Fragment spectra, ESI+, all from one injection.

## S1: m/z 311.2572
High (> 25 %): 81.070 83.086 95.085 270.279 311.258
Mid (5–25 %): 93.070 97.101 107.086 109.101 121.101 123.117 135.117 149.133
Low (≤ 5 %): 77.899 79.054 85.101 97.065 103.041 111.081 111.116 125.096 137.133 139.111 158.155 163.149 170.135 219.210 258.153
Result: The ion is C19H35O3+. Likely class: Glycerolipids. Estimated probability 1.00. RT = 6.5 min.
Assigned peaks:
79.054 C6H7+
81.070 C6H9+
83.086 C6H11+
85.101 C6H13+
93.070 C7H9+
95.085 C7H11+
97.065 C6H9O+
97.101 C7H13+
107.086 C8H11+
109.101 C8H13+
111.081 C7H11O+
111.116 C8H15+
121.101 C9H13+
123.117 C9H15+
125.096 C8H13O+
135.117 C10H15+
137.133 C10H17+
139.111 C9H15O+
149.133 C11H17+
163.149 C12H19+
219.210 C16H27+
311.258 precursor

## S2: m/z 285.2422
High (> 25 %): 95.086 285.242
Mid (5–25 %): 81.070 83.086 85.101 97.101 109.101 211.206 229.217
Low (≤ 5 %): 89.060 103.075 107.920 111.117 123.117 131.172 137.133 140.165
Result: The ion is C17H33O3+. Possibly formed in the source. Estimated probability 1.00. RT = 6.5 min.
Assigned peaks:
81.070 C6H9+
83.086 C6H11+
85.101 C6H13+
95.086 C7H11+
97.101 C7H13+
103.075 C5H11O2+
109.101 C8H13+
111.117 C8H15+
123.117 C9H15+
137.133 C10H17+
211.206 C14H27O+
229.217 C14H29O2+
285.242 precursor

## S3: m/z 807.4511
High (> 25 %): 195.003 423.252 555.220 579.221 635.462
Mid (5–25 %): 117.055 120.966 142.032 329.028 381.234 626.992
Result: Unassigned. RT = 6.8 min

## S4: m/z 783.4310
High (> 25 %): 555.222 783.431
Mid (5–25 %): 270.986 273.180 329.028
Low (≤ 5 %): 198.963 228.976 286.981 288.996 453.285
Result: No annotation. RT = 7.5 min

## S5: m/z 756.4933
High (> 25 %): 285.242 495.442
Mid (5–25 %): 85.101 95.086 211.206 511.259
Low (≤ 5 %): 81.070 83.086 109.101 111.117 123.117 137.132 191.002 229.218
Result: Lipid: SQDG 14:0_14:0 (C37H70O12S, [M+NH4]+). Branching and the place of the chain on the backbone are not determined. RT = 7.8 min.
Assigned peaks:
85.101 C6H13+
95.086 C7H11+
211.206 C14H27O+
285.242 C17H33O3+
495.442 C31H59O4+
511.259 C23H43O10S+

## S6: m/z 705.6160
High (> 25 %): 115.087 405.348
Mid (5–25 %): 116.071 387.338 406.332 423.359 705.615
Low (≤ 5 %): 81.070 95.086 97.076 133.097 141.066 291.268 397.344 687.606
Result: Likely formula C43H80N2O5 ([M+H]+, ion C43H81N2O5+). Likely class: Carboxylic acids and derivatives. Estimated probability 0.98. RT = 8.1 min.
Assigned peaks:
95.086 C7H11+
115.087 C5H11N2O+
116.071 C5H10NO2+
387.338 C25H43N2O+
405.348 C25H45N2O2+
406.332 C25H44NO3+
423.359 C25H47N2O3+
705.615 precursor
Chance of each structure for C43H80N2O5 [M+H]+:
CCCCCCCCC=CCCCCCCCC(=O)OC(CCCCCCCC=CCCCCCCCC)CC(=O)NC(CCCN)C(=O)O (in silico): 0.19
CCCCCCCCC=CCCCCCCCC(=O)OC(C=CCCCCCCCC)CCCCCCCCC(=O)NC(CCCN)C(=O)O: 0.06
other: 0.75

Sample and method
Acquired on: Q-Exactive
Study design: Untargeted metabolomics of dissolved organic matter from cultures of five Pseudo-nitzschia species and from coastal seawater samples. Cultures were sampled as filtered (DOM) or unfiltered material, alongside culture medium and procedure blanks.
Run details: run type: blank
Dataset: Pseudonitzschia Metabolomes
Accession: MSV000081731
